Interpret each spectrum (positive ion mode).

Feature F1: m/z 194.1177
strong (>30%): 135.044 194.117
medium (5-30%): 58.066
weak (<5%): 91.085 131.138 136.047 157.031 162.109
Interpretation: The ion is C11H16NO2+. Confidence 1.00. tR 101 s.
Assigned peaks: 58.066 C3H8N+; 135.044 C8H7O2+ loss of C3H9N; 194.117 C11H16NO2+ (precursor)
Structure candidates for C11H16NO2 [M]+, most likely first: (4-carboxyphenyl)methyl-trimethylazanium, C[N+](C)(C)Cc1ccc(C(=O)O)cc1: 30%; something else: 70%

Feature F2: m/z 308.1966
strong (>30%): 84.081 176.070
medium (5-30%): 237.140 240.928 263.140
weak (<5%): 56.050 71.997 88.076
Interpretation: The ion is C16H26N3O3+. Confidence 0.98. tR 127 s.
Assigned peaks: 56.050 C3H6N+; 84.081 C5H10N+; 88.076 C4H10NO+; 176.070 C10H10NO2+

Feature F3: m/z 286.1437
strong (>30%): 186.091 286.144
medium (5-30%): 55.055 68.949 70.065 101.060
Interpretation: The ion is C17H20NO3+. Confidence 0.99. tR 135 s.
Assigned peaks: 55.055 C4H7+; 70.065 C4H8N+; 101.060 C5H9O2+; 186.091 C12H12NO+; 286.144 C17H20NO3+ (precursor)

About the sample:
Organism or sample type: Rattus
Instrument: Q Exactive
Study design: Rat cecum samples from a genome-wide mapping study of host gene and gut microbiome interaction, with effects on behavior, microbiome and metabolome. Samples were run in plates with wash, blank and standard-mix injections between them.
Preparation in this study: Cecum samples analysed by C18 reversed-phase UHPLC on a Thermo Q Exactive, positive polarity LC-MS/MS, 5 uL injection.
Material: cecum
Method: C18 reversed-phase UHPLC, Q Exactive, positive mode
Data set: SEED - Rat Cecum
